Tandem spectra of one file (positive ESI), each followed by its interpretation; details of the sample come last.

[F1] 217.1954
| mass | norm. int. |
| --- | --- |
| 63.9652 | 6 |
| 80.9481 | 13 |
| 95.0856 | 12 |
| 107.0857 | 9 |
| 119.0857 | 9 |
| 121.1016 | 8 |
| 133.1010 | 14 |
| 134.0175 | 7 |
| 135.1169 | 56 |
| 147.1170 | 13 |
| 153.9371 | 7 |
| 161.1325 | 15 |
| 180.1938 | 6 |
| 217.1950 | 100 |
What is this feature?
The ion is C16H25+. Elutes at 376 s.
Peak assignments: m/z 95.0856 C7H11+ (C9H14 lost); m/z 107.0857 C8H11+ (C8H14 lost); m/z 119.0857 C9H11+ (C7H14 lost); m/z 121.1016 C9H13+ (C7H12 lost); m/z 133.1010 C10H13+ (C6H12 lost); m/z 135.1169 C10H15+ (C6H10 lost); m/z 147.1170 C11H15+ (C5H10 lost); m/z 161.1325 C12H17+ (C4H8 lost); m/z 217.1950 C16H25+ (precursor)

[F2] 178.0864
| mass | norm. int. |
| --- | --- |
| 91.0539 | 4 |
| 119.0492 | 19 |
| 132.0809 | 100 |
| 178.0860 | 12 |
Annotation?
C10H12NO2+; most likely C10H11NO2 as [M+H]+. No structure assigned. Elutes at 161 s.
Peak assignments: m/z 91.0539 C7H7+ (C3H5NO2 lost); m/z 119.0492 C8H7O+ (C2H5NO lost); m/z 132.0809 C9H10N+ (CH2O2 lost); m/z 178.0860 C10H12NO2+ (precursor)
Ranked candidates for C10H11NO2 [M+H]+: 1,2,3,4-Tetrahydroisoquinoline-3-carboxylic acid, O=C(O)C1Cc2ccccc2CN1, p=0.12; O=C(O)C1NCCc2ccccc21, p=0.03; none of these, p=0.85

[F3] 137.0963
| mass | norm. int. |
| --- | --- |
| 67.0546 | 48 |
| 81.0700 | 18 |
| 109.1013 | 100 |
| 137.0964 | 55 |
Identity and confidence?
The ion is C9H13O+. Elutes at 176 s.
Peak assignments: m/z 67.0546 C5H7+ (C4H6O lost); m/z 81.0700 C6H9+ (C3H4O lost); m/z 109.1013 C8H13+ (CO lost); m/z 137.0964 C9H13O+ (precursor)

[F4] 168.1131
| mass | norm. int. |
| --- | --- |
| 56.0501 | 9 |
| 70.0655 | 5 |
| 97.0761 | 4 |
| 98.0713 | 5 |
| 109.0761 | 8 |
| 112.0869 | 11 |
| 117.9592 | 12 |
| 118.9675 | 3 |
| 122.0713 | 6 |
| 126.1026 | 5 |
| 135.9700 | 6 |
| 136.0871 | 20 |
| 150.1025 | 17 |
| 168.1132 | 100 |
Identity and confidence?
The ion is C8H14N3O+. Elutes at 513 s.
Peak assignments: m/z 56.0501 C3H6N+ (C5H8N2O lost); m/z 70.0655 C4H8N+ (C4H6N2O lost); m/z 97.0761 C5H9N2+ (C3H5NO lost); m/z 98.0713 C4H8N3+ (C4H6O lost); m/z 109.0761 C6H9N2+ (C2H5NO lost); m/z 112.0869 C5H10N3+ (C3H4O lost); m/z 122.0713 C6H8N3+ (C2H6O lost); m/z 126.1026 C6H12N3+ (C2H2O lost); m/z 136.0871 C7H10N3+ (CH4O lost); m/z 150.1025 C8H12N3+ (H2O lost); m/z 168.1132 C8H14N3O+ (precursor)
Ranked candidates for C8H13N3O [M+H]+: CC(=O)N(C)CCc1c[nH]cn1 (in silico), p=0.16; N-[2-(1H-imidazol-5-yl)ethyl]propanamide, CCC(=O)NCCc1cnc[nH]1 (in silico), p=0.03; none of these, p=0.81

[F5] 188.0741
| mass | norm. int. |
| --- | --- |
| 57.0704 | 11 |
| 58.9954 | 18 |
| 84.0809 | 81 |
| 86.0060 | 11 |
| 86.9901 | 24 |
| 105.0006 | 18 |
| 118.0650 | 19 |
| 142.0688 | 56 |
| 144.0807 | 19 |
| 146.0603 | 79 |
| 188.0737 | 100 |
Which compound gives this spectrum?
The ion is C8H14NO2S+. Elutes at 90 s.
Peak assignments: m/z 57.0704 C4H9+ (C4H5NO2S lost); m/z 58.9954 C2H3S+ (C6H11NO2 lost); m/z 84.0809 C5H10N+ (C3H4O2S lost); m/z 86.0060 C3H4NS+ (C5H10O2 lost); m/z 86.9901 C3H3OS+ (C5H11NO lost); m/z 105.0006 C3H5O2S+ (C5H9N lost); m/z 118.0650 C8H8N+ (H6O2S lost); m/z 142.0688 C7H12NS+ (CH2O2 lost); m/z 188.0737 C8H14NO2S+ (precursor)
Ranked candidates for C8H13NO2S [M+H]+: CC(C)CC1=NC(C(=O)O)CS1, p=0.17; CCCCC1=NC(C(=O)O)CS1 (in silico), p=0.16; 2-butan-2-yl-4,5-dihydro-1,3-thiazole-4-carboxylic acid, CCC(C)C1=NC(C(=O)O)CS1, p=0.10; 2-tert-butyl-4,5-dihydro-1,3-thiazole-4-carboxylic acid, CC(C)(C)C1=NC(C(=O)O)CS1, p=0.04; none of these, p=0.53

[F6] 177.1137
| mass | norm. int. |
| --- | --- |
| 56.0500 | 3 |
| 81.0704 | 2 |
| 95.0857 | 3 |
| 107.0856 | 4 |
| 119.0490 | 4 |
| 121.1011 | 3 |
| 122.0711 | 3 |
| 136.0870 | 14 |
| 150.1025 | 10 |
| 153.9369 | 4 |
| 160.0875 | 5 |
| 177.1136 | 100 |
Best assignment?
The ion is C9H13N4+. Elutes at 433 s.
Peak assignments: m/z 56.0500 C3H6N+ (C6H7N3 lost); m/z 81.0704 C6H9+ (C3H4N4 lost); m/z 95.0857 C7H11+ (C2H2N4 lost); m/z 122.0711 C6H8N3+ (C3H5N lost); m/z 136.0870 C7H10N3+ (C2H3N lost); m/z 150.1025 C8H12N3+ (HCN lost); m/z 160.0875 C9H10N3+ (NH3 lost); m/z 177.1136 C9H13N4+ (precursor)

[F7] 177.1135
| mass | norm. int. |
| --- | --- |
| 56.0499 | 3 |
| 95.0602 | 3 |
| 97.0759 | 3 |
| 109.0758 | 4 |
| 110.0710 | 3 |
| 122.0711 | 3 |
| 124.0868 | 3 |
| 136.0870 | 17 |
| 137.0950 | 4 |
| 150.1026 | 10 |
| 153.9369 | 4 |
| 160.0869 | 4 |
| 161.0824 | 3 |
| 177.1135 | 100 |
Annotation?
The ion is C9H13N4+. Elutes at 531 s.
Peak assignments: m/z 56.0499 C3H6N+ (C6H7N3 lost); m/z 95.0602 C5H7N2+ (C4H6N2 lost); m/z 97.0759 C5H9N2+ (C4H4N2 lost); m/z 109.0758 C6H9N2+ (C3H4N2 lost); m/z 110.0710 C5H8N3+ (C4H5N lost); m/z 122.0711 C6H8N3+ (C3H5N lost); m/z 124.0868 C6H10N3+ (C3H3N lost); m/z 136.0870 C7H10N3+ (C2H3N lost); m/z 137.0950 C7H11N3+•; m/z 150.1026 C8H12N3+ (HCN lost); m/z 160.0869 C9H10N3+ (NH3 lost); m/z 161.0824 C8H9N4+ (CH4 lost); m/z 177.1135 C9H13N4+ (precursor)

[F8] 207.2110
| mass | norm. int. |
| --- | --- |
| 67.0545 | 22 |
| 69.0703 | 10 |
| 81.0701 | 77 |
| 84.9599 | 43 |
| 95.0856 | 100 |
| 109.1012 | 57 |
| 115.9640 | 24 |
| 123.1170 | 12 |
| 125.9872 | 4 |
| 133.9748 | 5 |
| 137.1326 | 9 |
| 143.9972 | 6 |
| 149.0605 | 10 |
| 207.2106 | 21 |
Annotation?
The ion is C15H27+. Elutes at 376 s.
Peak assignments: m/z 67.0545 C5H7+ (C10H20 lost); m/z 69.0703 C5H9+ (C10H18 lost); m/z 81.0701 C6H9+ (C9H18 lost); m/z 95.0856 C7H11+ (C8H16 lost); m/z 109.1012 C8H13+ (C7H14 lost); m/z 123.1170 C9H15+ (C6H12 lost); m/z 137.1326 C10H17+ (C5H10 lost); m/z 207.2106 C15H27+ (precursor)

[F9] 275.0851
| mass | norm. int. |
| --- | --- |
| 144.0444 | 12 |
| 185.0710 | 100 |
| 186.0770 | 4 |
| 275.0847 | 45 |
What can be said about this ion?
Level 4: C14H14N2O2S | [M+H]+. Elutes at 269 s.
Peak assignments: m/z 144.0444 C9H6NO+ (C5H9NOS lost); m/z 185.0710 C11H9N2O+ (C3H6OS lost); m/z 275.0847 C14H15N2O2S+ (precursor)

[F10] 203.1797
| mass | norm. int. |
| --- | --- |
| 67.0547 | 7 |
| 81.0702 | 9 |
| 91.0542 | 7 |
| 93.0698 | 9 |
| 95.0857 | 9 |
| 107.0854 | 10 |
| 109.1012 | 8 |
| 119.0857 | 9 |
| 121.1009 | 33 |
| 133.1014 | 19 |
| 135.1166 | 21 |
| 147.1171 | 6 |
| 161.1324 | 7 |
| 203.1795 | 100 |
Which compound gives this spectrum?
The ion is C15H23+. Elutes at 354 s.
Peak assignments: m/z 67.0547 C5H7+ (C10H16 lost); m/z 81.0702 C6H9+ (C9H14 lost); m/z 91.0542 C7H7+ (C8H16 lost); m/z 93.0698 C7H9+ (C8H14 lost); m/z 95.0857 C7H11+ (C8H12 lost); m/z 107.0854 C8H11+ (C7H12 lost); m/z 109.1012 C8H13+ (C7H10 lost); m/z 119.0857 C9H11+ (C6H12 lost); m/z 121.1009 C9H13+ (C6H10 lost); m/z 133.1014 C10H13+ (C5H10 lost); m/z 135.1166 C10H15+ (C5H8 lost); m/z 147.1171 C11H15+ (C4H8 lost); m/z 161.1324 C12H17+ (C3H6 lost); m/z 203.1795 C15H23+ (precursor)

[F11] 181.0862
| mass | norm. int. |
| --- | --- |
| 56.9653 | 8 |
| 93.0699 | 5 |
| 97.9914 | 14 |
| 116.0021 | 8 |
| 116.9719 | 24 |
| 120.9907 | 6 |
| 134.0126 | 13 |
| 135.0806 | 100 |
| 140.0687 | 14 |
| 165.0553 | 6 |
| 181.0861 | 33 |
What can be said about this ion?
C10H13O3+; most likely C10H12O3 as [M+H]+. No structure assigned. Elutes at 282 s.
Peak assignments: m/z 93.0699 C7H9+ (C3H4O3 lost); m/z 135.0806 C9H11O+ (CH2O2 lost); m/z 165.0553 C9H9O3+ (CH4 lost); m/z 181.0861 C10H13O3+ (precursor)

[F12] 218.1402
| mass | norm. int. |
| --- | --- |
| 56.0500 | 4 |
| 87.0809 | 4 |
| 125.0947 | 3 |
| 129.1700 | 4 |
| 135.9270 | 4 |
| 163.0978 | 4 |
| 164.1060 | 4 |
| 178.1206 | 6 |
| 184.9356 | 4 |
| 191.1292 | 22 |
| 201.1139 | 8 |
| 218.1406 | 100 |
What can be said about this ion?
Ion formula probably C11H16N5+. Elutes at 561 s.
Peak assignments: m/z 56.0500 C3H6N+ (C8H10N4 lost); m/z 163.0978 C8H11N4+ (C3H5N lost); m/z 164.1060 C8H12N4+•; m/z 178.1206 C9H14N4+•; m/z 191.1292 C10H15N4+ (HCN lost); m/z 201.1139 C11H13N4+ (NH3 lost); m/z 218.1406 C11H16N5+ (precursor)

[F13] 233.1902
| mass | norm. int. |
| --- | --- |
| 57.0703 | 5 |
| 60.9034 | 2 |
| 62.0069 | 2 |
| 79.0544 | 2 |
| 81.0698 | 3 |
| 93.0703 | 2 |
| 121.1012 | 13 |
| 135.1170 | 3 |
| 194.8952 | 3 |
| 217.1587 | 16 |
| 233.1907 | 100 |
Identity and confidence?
The ion is C16H25O+. Elutes at 415 s.
Peak assignments: m/z 57.0703 C4H9+ (C12H16O lost); m/z 79.0544 C6H7+ (C10H18O lost); m/z 81.0698 C6H9+ (C10H16O lost); m/z 93.0703 C7H9+ (C9H16O lost); m/z 121.1012 C9H13+ (C7H12O lost); m/z 135.1170 C10H15+ (C6H10O lost); m/z 217.1587 C15H21O+ (CH4 lost); m/z 233.1907 C16H25O+ (precursor)

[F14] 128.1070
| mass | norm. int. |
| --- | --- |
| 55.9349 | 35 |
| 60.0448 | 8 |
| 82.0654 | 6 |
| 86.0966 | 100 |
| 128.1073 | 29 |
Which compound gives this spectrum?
C7H14NO+; most likely C7H13NO as [M+H]+. No structure assigned. Elutes at 144 s.
Peak assignments: m/z 60.0448 C2H6NO+ (C5H8 lost); m/z 82.0654 C5H8N+ (C2H6O lost); m/z 86.0966 C5H12N+ (C2H2O lost); m/z 128.1073 C7H14NO+ (precursor)
Ranked candidates for C7H13NO [M+H]+: 1-acetylpiperidine, CC(=O)N1CCCCC1, p=0.32; N-pent-4-enylacetamide, C=CCCCNC(C)=O, p=0.08; none of these, p=0.60

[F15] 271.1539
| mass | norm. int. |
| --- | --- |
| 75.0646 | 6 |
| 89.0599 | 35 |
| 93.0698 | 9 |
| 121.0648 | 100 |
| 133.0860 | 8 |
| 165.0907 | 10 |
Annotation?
The ion is C14H23O5+. Elutes at 389 s.
Peak assignments: m/z 89.0599 C4H9O2+ (C10H14O3 lost); m/z 93.0698 C7H9+ (C7H14O5 lost); m/z 121.0648 C8H9O+ (C6H14O4 lost); m/z 133.0860 C6H13O3+ (C8H10O2 lost); m/z 165.0907 C10H13O2+ (C4H10O3 lost)

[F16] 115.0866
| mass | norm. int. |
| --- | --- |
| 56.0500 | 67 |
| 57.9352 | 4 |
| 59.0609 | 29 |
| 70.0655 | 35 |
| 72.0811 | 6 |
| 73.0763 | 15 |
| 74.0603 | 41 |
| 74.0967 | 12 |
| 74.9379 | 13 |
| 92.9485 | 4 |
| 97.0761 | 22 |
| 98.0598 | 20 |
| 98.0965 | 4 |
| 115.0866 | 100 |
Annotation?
The ion is C5H11N2O+. Elutes at 558 s.
Peak assignments: m/z 56.0500 C3H6N+ (C2H5NO lost); m/z 59.0609 C2H7N2+ (C3H4O lost); m/z 70.0655 C4H8N+ (CH3NO lost); m/z 72.0811 C4H10N+ (HNCO lost); m/z 73.0763 C3H9N2+ (C2H2O lost); m/z 74.0603 C3H8NO+ (C2H3N lost); m/z 97.0761 C5H9N2+ (H2O lost); m/z 98.0598 C5H8NO+ (NH3 lost); m/z 115.0866 C5H11N2O+ (precursor)

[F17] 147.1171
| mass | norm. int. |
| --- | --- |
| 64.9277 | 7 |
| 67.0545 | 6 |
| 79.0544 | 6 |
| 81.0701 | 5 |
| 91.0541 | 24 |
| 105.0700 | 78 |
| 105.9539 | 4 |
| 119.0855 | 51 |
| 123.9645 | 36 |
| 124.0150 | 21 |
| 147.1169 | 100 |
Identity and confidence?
The ion is C11H15+. Elutes at 255 s.
Peak assignments: m/z 67.0545 C5H7+ (C6H8 lost); m/z 79.0544 C6H7+ (C5H8 lost); m/z 81.0701 C6H9+ (C5H6 lost); m/z 91.0541 C7H7+ (C4H8 lost); m/z 105.0700 C8H9+ (C3H6 lost); m/z 119.0855 C9H11+ (C2H4 lost); m/z 147.1169 C11H15+ (precursor)

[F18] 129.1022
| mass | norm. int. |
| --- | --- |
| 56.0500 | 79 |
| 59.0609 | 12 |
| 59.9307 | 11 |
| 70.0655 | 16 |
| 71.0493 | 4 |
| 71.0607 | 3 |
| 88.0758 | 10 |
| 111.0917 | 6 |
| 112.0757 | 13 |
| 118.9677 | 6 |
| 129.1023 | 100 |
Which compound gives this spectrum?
The ion is C6H13N2O+. Elutes at 553 s.
Peak assignments: m/z 56.0500 C3H6N+ (C3H7NO lost); m/z 59.0609 C2H7N2+ (C4H6O lost); m/z 70.0655 C4H8N+ (C2H5NO lost); m/z 71.0493 C4H7O+ (C2H6N2 lost); m/z 71.0607 C3H7N2+ (C3H6O lost); m/z 88.0758 C4H10NO+ (C2H3N lost); m/z 111.0917 C6H11N2+ (H2O lost); m/z 112.0757 C6H10NO+ (NH3 lost); m/z 129.1023 C6H13N2O+ (precursor)

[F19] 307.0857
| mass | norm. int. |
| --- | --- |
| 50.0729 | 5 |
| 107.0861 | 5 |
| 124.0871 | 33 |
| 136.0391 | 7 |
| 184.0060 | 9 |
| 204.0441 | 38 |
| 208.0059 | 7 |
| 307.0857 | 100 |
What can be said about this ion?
C13H15N4O3S+; most likely C13H14N4O3S as [M+H]+. No structure assigned. Class: Benzene and substituted derivatives. Elutes at 143 s.
Peak assignments: m/z 107.0861 C8H11+ (C5H4N4O3S lost); m/z 124.0871 C6H10N3+ (C7H5NO3S lost); m/z 136.0391 C7H6NO2+ (C6H9N3OS lost); m/z 184.0060 C7H6NO3S+ (C6H9N3 lost); m/z 204.0441 C6H10N3O3S+ (C7H5N lost); m/z 208.0059 C9H6NO3S+ (C4H9N3 lost); m/z 307.0857 C13H15N4O3S+ (precursor)
Ranked candidates for C13H14N4O3S [M+H]+: Cc1cc(C)nc(NS(=O)(=O)c2ccc(NC=O)cc2)n1, p=0.45; formylsulfamethin, Cc1cc(NS(=O)(=O)c2ccc(NC=O)cc2)nc(C)n1, p=0.11; C=Nc1ccc(S(=O)(=O)Nc2nc(C)cc(C)n2)cc1O (in silico), p=0.03; none of these, p=0.41

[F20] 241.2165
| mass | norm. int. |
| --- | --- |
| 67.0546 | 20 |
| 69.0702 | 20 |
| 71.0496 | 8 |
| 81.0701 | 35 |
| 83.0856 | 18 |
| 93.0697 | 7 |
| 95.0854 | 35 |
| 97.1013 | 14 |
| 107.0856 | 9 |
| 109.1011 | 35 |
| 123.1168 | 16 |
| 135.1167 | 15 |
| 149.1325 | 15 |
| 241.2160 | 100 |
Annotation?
The ion is C15H29O2+. Elutes at 375 s.
Peak assignments: m/z 67.0546 C5H7+ (C10H22O2 lost); m/z 69.0702 C5H9+ (C10H20O2 lost); m/z 71.0496 C4H7O+ (C11H22O lost); m/z 81.0701 C6H9+ (C9H20O2 lost); m/z 83.0856 C6H11+ (C9H18O2 lost); m/z 93.0697 C7H9+ (C8H20O2 lost); m/z 95.0854 C7H11+ (C8H18O2 lost); m/z 97.1013 C7H13+ (C8H16O2 lost); m/z 107.0856 C8H11+ (C7H18O2 lost); m/z 109.1011 C8H13+ (C7H16O2 lost); m/z 123.1168 C9H15+ (C6H14O2 lost); m/z 241.2160 C15H29O2+ (precursor)

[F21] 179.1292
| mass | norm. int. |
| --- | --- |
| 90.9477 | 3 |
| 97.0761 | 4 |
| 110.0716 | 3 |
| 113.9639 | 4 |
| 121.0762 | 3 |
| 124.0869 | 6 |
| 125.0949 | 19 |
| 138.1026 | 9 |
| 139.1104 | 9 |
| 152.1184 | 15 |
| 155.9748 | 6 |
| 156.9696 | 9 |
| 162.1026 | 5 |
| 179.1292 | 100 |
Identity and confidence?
The ion is C9H15N4+. Elutes at 525 s.
Peak assignments: m/z 97.0761 C5H9N2+ (C4H6N2 lost); m/z 110.0716 C5H8N3+ (C4H7N lost); m/z 121.0762 C7H9N2+ (C2H6N2 lost); m/z 124.0869 C6H10N3+ (C3H5N lost); m/z 138.1026 C7H12N3+ (C2H3N lost); m/z 152.1184 C8H14N3+ (HCN lost); m/z 162.1026 C9H12N3+ (NH3 lost); m/z 179.1292 C9H15N4+ (precursor)

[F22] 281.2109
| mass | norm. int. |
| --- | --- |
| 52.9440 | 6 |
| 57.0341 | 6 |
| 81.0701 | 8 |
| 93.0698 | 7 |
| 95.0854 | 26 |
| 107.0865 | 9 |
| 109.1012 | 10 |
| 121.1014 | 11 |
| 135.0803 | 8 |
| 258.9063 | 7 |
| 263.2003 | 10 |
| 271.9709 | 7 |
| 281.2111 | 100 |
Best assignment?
The ion is C17H29O3+. Elutes at 336 s.
Peak assignments: m/z 57.0341 C3H5O+; m/z 81.0701 C6H9+; m/z 93.0698 C7H9+ (C10H20O3 lost); m/z 95.0854 C7H11+ (C10H18O3 lost); m/z 107.0865 C8H11+ (C9H18O3 lost); m/z 109.1012 C8H13+ (C9H16O3 lost); m/z 121.1014 C9H13+ (C8H16O3 lost); m/z 135.0803 C9H11O+ (C8H18O2 lost); m/z 263.2003 C17H27O2+ (H2O lost); m/z 281.2111 C17H29O3+ (precursor)

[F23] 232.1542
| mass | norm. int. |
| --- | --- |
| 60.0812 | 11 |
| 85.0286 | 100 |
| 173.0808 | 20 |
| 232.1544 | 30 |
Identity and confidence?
The ion is C11H22NO4+. Class: Fatty Acyls. Elutes at 36 s.
Peak assignments: m/z 60.0812 C3H10N+ (C8H12O4 lost); m/z 85.0286 C4H5O2+ (C7H17NO2 lost); m/z 173.0808 C8H13O4+ (C3H9N lost); m/z 232.1544 C11H22NO4+ (precursor)

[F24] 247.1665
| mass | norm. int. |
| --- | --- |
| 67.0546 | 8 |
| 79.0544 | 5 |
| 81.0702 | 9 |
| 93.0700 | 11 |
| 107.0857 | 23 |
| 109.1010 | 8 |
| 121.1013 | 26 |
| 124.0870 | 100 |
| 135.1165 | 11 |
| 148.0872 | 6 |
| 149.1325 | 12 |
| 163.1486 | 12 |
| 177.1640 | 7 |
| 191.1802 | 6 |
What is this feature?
The ion is C12H19N6+. Elutes at 417 s.
Peak assignments: m/z 67.0546 C5H7+ (C7H12N6 lost); m/z 79.0544 C6H7+ (C6H12N6 lost); m/z 81.0702 C6H9+ (C6H10N6 lost); m/z 93.0700 C7H9+ (C5H10N6 lost); m/z 107.0857 C8H11+ (C4H8N6 lost); m/z 109.1010 C8H13+ (C4H6N6 lost); m/z 124.0870 C6H10N3+ (C6H9N3 lost); m/z 148.0872 C8H10N3+ (C4H9N3 lost)

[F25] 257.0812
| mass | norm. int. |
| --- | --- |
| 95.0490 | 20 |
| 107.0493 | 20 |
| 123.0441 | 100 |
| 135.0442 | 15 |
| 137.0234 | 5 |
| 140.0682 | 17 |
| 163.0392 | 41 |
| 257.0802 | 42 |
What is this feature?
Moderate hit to Dihydrodaidzein, O=C1c2ccc(O)cc2OCC1c1ccc(O)cc1; C15H12O4 as [M+H]+. The formula is firmer than the structure. Class: Isoflavonoids. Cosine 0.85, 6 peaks. Elutes at 178 s.
Peak assignments: m/z 95.0490 C6H7O+ (C9H6O3 lost); m/z 107.0493 C7H7O+ (C8H6O3 lost); m/z 123.0441 C7H7O2+ (C8H6O2 lost); m/z 135.0442 C8H7O2+ (C7H6O2 lost); m/z 137.0234 C7H5O3+ (C8H8O lost); m/z 163.0392 C9H7O3+ (C6H6O lost); m/z 257.0802 C15H13O4+ (precursor)

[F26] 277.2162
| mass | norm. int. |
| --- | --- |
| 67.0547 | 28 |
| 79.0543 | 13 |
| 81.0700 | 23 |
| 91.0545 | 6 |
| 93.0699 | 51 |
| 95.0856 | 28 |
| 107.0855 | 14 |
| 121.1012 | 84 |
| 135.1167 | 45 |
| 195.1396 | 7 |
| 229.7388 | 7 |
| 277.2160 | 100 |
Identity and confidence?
The ion is C18H29O2+. Elutes at 373 s.
Peak assignments: m/z 67.0547 C5H7+; m/z 79.0543 C6H7+ (C12H22O2 lost); m/z 81.0700 C6H9+ (C12H20O2 lost); m/z 91.0545 C7H7+ (C11H22O2 lost); m/z 93.0699 C7H9+ (C11H20O2 lost); m/z 95.0856 C7H11+ (C11H18O2 lost); m/z 107.0855 C8H11+ (C10H18O2 lost); m/z 121.1012 C9H13+ (C9H16O2 lost); m/z 135.1167 C10H15+ (C8H14O2 lost); m/z 277.2160 C18H29O2+ (precursor)

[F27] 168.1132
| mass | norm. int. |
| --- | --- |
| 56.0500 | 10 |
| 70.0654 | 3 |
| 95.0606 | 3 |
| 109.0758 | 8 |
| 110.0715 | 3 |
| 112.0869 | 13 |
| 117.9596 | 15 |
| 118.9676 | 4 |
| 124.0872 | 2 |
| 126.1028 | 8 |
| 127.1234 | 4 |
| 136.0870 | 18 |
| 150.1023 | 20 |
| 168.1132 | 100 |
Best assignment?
The ion is C8H14N3O+. Elutes at 483 s.
Peak assignments: m/z 56.0500 C3H6N+ (C5H8N2O lost); m/z 70.0654 C4H8N+ (C4H6N2O lost); m/z 95.0606 C5H7N2+ (C3H7NO lost); m/z 109.0758 C6H9N2+ (C2H5NO lost); m/z 110.0715 C5H8N3+ (C3H6O lost); m/z 112.0869 C5H10N3+ (C3H4O lost); m/z 124.0872 C6H10N3+ (C2H4O lost); m/z 126.1028 C6H12N3+ (C2H2O lost); m/z 136.0870 C7H10N3+ (CH4O lost); m/z 150.1023 C8H12N3+ (H2O lost); m/z 168.1132 C8H14N3O+ (precursor)
Ranked candidates for C8H13N3O [M+H]+: CC(=O)N(C)CCc1c[nH]cn1 (in silico), p=0.16; N-[2-(1H-imidazol-5-yl)ethyl]propanamide, CCC(=O)NCCc1cnc[nH]1 (in silico), p=0.03; none of these, p=0.81

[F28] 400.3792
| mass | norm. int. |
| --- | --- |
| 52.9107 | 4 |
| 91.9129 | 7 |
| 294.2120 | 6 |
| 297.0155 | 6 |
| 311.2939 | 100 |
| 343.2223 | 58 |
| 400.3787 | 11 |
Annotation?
The ion is C24H50NO3+. Elutes at 459 s.
Peak assignments: m/z 311.2939 C20H39O2+ (C4H11NO lost); m/z 400.3787 C24H50NO3+ (precursor)

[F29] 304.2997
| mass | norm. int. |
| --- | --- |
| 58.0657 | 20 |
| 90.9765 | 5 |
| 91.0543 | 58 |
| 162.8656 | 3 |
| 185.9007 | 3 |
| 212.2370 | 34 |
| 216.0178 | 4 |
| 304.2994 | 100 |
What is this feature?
The ion is C21H38N+. Class: Benzene and substituted derivatives. Elutes at 372 s.
Peak assignments: m/z 58.0657 C3H8N+; m/z 91.0543 C7H7+; m/z 212.2370 C14H30N+ (C7H8 lost); m/z 304.2994 C21H38N+ (precursor)

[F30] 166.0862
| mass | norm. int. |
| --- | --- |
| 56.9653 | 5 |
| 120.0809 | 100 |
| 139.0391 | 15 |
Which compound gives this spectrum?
The ion is C9H12NO2+. Elutes at 28 s.
Peak assignments: m/z 120.0809 C8H10N+ (CH2O2 lost)
Ranked candidates: Cinnamic acid, O=C(O)C=Cc1ccccc1 as [M+NH4]+, p=0.30; Phenylalanine, NC(Cc1ccccc1)C(=O)O as [M+H]+, p=0.08; none of these, p=0.62

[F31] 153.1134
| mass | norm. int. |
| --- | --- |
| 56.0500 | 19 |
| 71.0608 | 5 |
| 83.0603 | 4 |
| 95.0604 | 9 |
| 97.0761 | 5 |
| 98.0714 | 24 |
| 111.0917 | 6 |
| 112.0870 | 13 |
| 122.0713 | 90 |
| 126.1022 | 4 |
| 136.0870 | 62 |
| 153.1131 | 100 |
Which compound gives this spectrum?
C7H13N4+; most likely C7H12N4 as [M+H]+. No structure assigned. Elutes at 552 s.
Peak assignments: m/z 56.0500 C3H6N+ (C4H7N3 lost); m/z 71.0608 C3H7N2+ (C4H6N2 lost); m/z 83.0603 C4H7N2+ (C3H6N2 lost); m/z 95.0604 C5H7N2+ (C2H6N2 lost); m/z 97.0761 C5H9N2+ (C2H4N2 lost); m/z 98.0714 C4H8N3+ (C3H5N lost); m/z 111.0917 C6H11N2+ (CH2N2 lost); m/z 112.0870 C5H10N3+ (C2H3N lost); m/z 122.0713 C6H8N3+ (CH5N lost); m/z 126.1022 C6H12N3+ (HCN lost); m/z 136.0870 C7H10N3+ (NH3 lost); m/z 153.1131 C7H13N4+ (precursor)

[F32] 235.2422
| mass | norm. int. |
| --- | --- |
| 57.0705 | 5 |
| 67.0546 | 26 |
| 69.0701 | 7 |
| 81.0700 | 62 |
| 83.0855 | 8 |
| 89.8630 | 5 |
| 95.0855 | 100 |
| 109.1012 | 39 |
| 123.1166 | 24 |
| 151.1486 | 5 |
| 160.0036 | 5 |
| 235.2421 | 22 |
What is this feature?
The ion is C17H31+. Elutes at 419 s.
Peak assignments: m/z 57.0705 C4H9+ (C13H22 lost); m/z 67.0546 C5H7+ (C12H24 lost); m/z 69.0701 C5H9+ (C12H22 lost); m/z 81.0700 C6H9+ (C11H22 lost); m/z 83.0855 C6H11+ (C11H20 lost); m/z 95.0855 C7H11+ (C10H20 lost); m/z 109.1012 C8H13+ (C9H18 lost); m/z 123.1166 C9H15+ (C8H16 lost); m/z 151.1486 C11H19+ (C6H12 lost); m/z 235.2421 C17H31+ (precursor)
Ranked candidates: heptadeca-8,10-dien-7-ol, CCCCCCC=CC=CC(O)CCCCCC as [M+H-H2O]+, p=0.14; heptadeca-9,11-dien-8-ol, CCCCCC=CC=CC(O)CCCCCCC as [M+H-H2O]+, p=0.14; heptadeca-7,9-dien-6-ol, CCCCCCCC=CC=CC(O)CCCCC as [M+H-H2O]+, p=0.13; 3Z,6Z,9Z-Heptadecatriene, CCC=CCC=CCC=CCCCCCCC as [M+H]+, p=0.08; none of these, p=0.51

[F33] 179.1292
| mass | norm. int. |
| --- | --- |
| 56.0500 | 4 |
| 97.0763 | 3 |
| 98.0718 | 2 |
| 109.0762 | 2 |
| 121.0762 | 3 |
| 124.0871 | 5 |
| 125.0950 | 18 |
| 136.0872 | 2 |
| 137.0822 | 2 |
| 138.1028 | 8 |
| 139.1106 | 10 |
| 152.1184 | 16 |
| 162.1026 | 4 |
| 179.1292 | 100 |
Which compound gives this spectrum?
The ion is C9H15N4+. Elutes at 561 s.
Peak assignments: m/z 56.0500 C3H6N+ (C6H9N3 lost); m/z 97.0763 C5H9N2+ (C4H6N2 lost); m/z 98.0718 C4H8N3+ (C5H7N lost); m/z 109.0762 C6H9N2+ (C3H6N2 lost); m/z 121.0762 C7H9N2+ (C2H6N2 lost); m/z 124.0871 C6H10N3+ (C3H5N lost); m/z 136.0872 C7H10N3+ (C2H5N lost); m/z 137.0822 C6H9N4+ (C3H6 lost); m/z 138.1028 C7H12N3+ (C2H3N lost); m/z 152.1184 C8H14N3+ (HCN lost); m/z 162.1026 C9H12N3+ (NH3 lost); m/z 179.1292 C9H15N4+ (precursor)

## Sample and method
Source: Mus musculus
Mass spectrometer: Q Exactive
Setting: normal light:dark cycle
Method: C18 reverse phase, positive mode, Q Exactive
Social defeat: no (home cage control)
Latitude and longitude as deposited: 40.10 N, 107.25 W
Treatment: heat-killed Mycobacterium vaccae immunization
Strain: C57BL/6N
Material: blood plasma
Time: day 64
Project: ONR Primary - plasma
